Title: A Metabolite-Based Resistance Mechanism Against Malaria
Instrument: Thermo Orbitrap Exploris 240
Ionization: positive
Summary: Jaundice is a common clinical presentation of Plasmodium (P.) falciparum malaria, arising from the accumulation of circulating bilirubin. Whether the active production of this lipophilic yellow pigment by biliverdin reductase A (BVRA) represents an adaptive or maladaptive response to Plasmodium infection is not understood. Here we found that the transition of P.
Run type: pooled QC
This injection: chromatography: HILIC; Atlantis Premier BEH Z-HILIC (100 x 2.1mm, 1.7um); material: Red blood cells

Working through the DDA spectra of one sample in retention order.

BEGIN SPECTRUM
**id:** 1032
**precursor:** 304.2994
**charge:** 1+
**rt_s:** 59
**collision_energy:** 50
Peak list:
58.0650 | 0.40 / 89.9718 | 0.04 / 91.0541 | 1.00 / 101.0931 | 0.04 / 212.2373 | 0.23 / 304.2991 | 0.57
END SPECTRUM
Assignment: Composition C21H38N+; not identified further. Class: Benzene and substituted derivatives.
Assigned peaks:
  m/z 58.0650 C3H8N+
  m/z 91.0541 C7H7+
  m/z 212.2373 C14H30N+ (C7H8 lost)
  m/z 304.2991 C21H38N+ precursor

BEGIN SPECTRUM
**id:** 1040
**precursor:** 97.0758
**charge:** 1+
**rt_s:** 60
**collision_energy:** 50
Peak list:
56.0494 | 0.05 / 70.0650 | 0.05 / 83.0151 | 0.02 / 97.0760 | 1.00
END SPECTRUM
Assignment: Composition C5H9N2+; not identified further.
Assigned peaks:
  m/z 56.0494 C3H6N+ (C2H3N lost)
  m/z 70.0650 C4H8N+ (HCN lost)
  m/z 97.0760 C5H9N2+ precursor

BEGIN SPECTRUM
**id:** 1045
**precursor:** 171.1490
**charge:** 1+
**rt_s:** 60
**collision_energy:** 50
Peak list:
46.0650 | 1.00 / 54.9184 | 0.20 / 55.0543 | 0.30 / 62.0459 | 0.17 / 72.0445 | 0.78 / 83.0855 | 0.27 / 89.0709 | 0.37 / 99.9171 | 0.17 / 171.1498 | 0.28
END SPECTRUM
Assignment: Composition C9H19N2O+; not identified further. Class: Organic carbonic acids and derivatives. May be an in-source fragment.
Assigned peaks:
  m/z 46.0650 C2H8N+
  m/z 55.0543 C4H7+
  m/z 72.0445 C3H6NO+ (C6H13N lost)
  m/z 83.0855 C6H11+ (C3H8N2O lost)
  m/z 89.0709 C3H9N2O+ (C6H10 lost)
  m/z 171.1498 C9H19N2O+ precursor

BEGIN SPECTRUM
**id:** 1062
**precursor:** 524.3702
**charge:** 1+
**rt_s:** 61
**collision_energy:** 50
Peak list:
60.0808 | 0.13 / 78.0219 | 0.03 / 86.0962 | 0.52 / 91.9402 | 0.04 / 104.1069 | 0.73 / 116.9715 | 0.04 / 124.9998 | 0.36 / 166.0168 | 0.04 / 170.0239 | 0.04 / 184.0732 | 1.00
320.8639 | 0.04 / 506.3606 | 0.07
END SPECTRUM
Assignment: [M+H]+ of LPC 18:0, C26H54NO7P (rule-based lipid annotation). The spectrum gives chain length, not branching or attachment site.
Assigned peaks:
  m/z 60.0808 C3H10N+
  m/z 86.0962 C5H12N+
  m/z 104.1069 C5H14NO+
  m/z 124.9998 C2H6O4P+
  m/z 184.0732 C5H15NO4P+
  m/z 506.3606 C26H53NO6P+ (H2O lost)

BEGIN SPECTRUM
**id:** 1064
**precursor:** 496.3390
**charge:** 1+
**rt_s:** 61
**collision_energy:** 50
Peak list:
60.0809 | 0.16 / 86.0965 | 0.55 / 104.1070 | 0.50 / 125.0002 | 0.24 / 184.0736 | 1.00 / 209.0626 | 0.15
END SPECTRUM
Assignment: lysophosphatidylcholine; LPC 16:0; C24H50NO7P; [M+H]+. Branching and the place of the chain on the backbone are not determined.
Assigned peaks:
  m/z 60.0809 C3H10N+
  m/z 86.0965 C5H12N+
  m/z 104.1070 C5H14NO+
  m/z 125.0002 C2H6O4P+
  m/z 184.0736 C5H15NO4P+

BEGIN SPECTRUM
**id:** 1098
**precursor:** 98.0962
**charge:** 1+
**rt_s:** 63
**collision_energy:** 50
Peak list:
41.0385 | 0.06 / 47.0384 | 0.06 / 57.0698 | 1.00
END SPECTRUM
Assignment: Composition C6H12N+; not identified further.
Assigned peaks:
  m/z 41.0385 C3H5+ (C3H7N lost)
  m/z 57.0698 C4H9+ (C2H3N lost)

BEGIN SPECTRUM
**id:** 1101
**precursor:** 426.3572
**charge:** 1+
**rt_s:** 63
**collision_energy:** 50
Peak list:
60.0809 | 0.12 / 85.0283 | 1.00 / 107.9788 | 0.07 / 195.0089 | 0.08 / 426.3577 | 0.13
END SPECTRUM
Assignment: Composition C25H48NO4+; not identified further. Class: Fatty Acyls.
Assigned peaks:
  m/z 60.0809 C3H10N+
  m/z 85.0283 C4H5O2+
  m/z 426.3577 C25H48NO4+ precursor

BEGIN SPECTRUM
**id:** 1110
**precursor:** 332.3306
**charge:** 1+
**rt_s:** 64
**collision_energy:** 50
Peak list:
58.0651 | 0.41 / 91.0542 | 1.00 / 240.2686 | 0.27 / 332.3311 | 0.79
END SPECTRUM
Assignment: Composition C23H42N+; not identified further. Class: Benzene and substituted derivatives.
Assigned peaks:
  m/z 58.0651 C3H8N+
  m/z 91.0542 C7H7+
  m/z 240.2686 C16H34N+ (C7H8 lost)
  m/z 332.3311 C23H42N+ precursor

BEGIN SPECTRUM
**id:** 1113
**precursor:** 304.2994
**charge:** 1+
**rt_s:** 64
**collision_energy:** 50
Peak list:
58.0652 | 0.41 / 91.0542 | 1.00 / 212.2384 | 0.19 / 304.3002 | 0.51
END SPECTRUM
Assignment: Benzododecinium, CCCCCCCCCCCC[N+](C)(C)Cc1ccccc1 or a close isomer (C21H38N, [M]+). Class: Benzene and substituted derivatives.
Possible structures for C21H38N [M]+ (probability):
  Benzododecinium, CCCCCCCCCCCC[N+](C)(C)Cc1ccccc1 (0.97)
  not listed (0.03)
Assigned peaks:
  m/z 58.0652 C3H8N+
  m/z 91.0542 C7H7+
  m/z 304.3002 C21H38N+ precursor

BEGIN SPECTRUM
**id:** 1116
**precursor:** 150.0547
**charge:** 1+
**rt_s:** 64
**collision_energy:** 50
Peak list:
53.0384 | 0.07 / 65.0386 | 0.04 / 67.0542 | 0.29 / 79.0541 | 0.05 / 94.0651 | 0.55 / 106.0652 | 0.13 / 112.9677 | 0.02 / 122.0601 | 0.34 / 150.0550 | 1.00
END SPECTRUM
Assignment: Level 2: Pyridoxal | C8H9NO3 | [M+H-H2O]+ | Oc1c(C)ncc(CO)c1C=O. Compound class: Organoheterocyclic compounds > Pyridines and derivatives.
Assigned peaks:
  m/z 53.0384 C4H5+ (C4H3NO2 lost)
  m/z 65.0386 C5H5+ (C3H3NO2 lost)
  m/z 67.0542 C5H7+ (C3HNO2 lost)
  m/z 79.0541 C6H7+ (C2HNO2 lost)
  m/z 94.0651 C6H8N+ (C2O2 lost)
  m/z 106.0652 C7H8N+ (CO2 lost)
  m/z 122.0601 C7H8NO+ (CO lost)
  m/z 150.0550 C8H8NO2+ precursor

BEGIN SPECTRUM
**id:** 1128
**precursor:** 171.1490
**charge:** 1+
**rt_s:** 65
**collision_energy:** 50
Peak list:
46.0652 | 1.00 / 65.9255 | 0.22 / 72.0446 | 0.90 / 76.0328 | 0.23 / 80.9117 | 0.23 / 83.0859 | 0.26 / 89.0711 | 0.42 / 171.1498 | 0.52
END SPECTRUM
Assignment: Composition C9H19N2O+; not identified further. Class: Organic carbonic acids and derivatives. May be an in-source fragment.
Assigned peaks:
  m/z 46.0652 C2H8N+
  m/z 72.0446 C3H6NO+ (C6H13N lost)
  m/z 83.0859 C6H11+ (C3H8N2O lost)
  m/z 89.0711 C3H9N2O+ (C6H10 lost)
  m/z 171.1498 C9H19N2O+ precursor

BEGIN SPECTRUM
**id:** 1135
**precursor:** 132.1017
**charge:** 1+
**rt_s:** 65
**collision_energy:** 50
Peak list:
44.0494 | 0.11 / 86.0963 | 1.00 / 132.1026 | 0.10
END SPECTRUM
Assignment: Likely formula C6H13NO2 ([M+H]+, ion C6H14NO2+). Class: Carboxylic acids and derivatives.
Possible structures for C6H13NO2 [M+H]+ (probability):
  Leucine, CC(C)CC(N)C(=O)O (0.38)
  not listed (0.62)
Assigned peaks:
  m/z 44.0494 C2H6N+ (C4H8O2 lost)
  m/z 86.0963 C5H12N+ (CH2O2 lost)
  m/z 132.1026 C6H14NO2+ precursor

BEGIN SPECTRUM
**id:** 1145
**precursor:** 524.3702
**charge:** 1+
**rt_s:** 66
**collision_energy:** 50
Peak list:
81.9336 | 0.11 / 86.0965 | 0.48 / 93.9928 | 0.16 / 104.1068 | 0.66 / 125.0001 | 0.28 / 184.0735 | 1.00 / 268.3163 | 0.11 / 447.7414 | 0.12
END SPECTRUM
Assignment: Lipid: LPC 18:0 (C26H54NO7P, [M+H]+). The spectrum gives chain length, not branching or attachment site.
Assigned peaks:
  m/z 86.0965 C5H12N+
  m/z 93.9928 C4NO2+
  m/z 104.1068 C5H14NO+
  m/z 125.0001 C2H6O4P+
  m/z 184.0735 C5H15NO4P+

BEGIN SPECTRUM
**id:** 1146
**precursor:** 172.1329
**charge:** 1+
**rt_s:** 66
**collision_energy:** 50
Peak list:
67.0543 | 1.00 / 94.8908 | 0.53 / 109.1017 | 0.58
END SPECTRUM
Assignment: Composition C9H18NO2+; not identified further.
Assigned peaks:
  m/z 67.0543 C5H7+
  m/z 109.1017 C8H13+ (CH5NO2 lost)

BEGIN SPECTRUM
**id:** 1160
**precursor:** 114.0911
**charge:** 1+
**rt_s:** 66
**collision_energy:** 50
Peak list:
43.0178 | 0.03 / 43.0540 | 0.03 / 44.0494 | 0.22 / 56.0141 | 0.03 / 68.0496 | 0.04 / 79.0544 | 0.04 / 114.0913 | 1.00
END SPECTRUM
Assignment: Composition C6H12NO+; not identified further.
Assigned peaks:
  m/z 43.0178 C2H3O+ (C4H9N lost)
  m/z 43.0540 C3H7+ (C3H5NO lost)
  m/z 44.0494 C2H6N+ (C4H6O lost)
  m/z 68.0496 C4H6N+ (C2H6O lost)
  m/z 79.0544 C6H7+ (H2O + NH3 lost)
  m/z 114.0913 C6H12NO+ precursor

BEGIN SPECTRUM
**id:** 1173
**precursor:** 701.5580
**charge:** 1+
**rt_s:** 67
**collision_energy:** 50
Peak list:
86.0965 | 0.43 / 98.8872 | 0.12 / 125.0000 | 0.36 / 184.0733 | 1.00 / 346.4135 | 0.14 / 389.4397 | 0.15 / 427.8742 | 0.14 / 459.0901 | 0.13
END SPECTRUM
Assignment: Lipid: SM 34:2;O2 (C39H77N2O6P, [M+H]+).
Assigned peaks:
  m/z 86.0965 C5H12N+
  m/z 125.0000 C2H6O4P+
  m/z 184.0733 C5H15NO4P+

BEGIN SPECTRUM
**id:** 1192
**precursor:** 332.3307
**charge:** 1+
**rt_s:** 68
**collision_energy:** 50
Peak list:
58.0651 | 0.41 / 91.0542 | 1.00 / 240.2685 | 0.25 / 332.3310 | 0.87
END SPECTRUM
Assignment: Benzyl-dimethyl-tetradecylammonium, CCCCCCCCCCCCCC[N+](C)(C)Cc1ccccc1 or a close isomer (C23H42N, [M]+). Class: Benzene and substituted derivatives.
Possible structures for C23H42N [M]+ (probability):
  Benzyl-dimethyl-tetradecylammonium, CCCCCCCCCCCCCC[N+](C)(C)Cc1ccccc1 (0.97)
  not listed (0.03)
Assigned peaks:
  m/z 58.0651 C3H8N+
  m/z 91.0542 C7H7+
  m/z 240.2685 C16H34N+ (C7H8 lost)
  m/z 332.3310 C23H42N+ precursor

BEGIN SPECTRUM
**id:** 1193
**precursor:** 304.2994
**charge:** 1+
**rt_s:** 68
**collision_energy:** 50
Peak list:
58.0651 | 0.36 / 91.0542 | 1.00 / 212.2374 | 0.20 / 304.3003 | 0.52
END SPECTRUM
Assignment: Composition C21H38N+; not identified further. Class: Benzene and substituted derivatives.
Assigned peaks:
  m/z 58.0651 C3H8N+
  m/z 91.0542 C7H7+
  m/z 212.2374 C14H30N+ (C7H8 lost)
  m/z 304.3003 C21H38N+ precursor
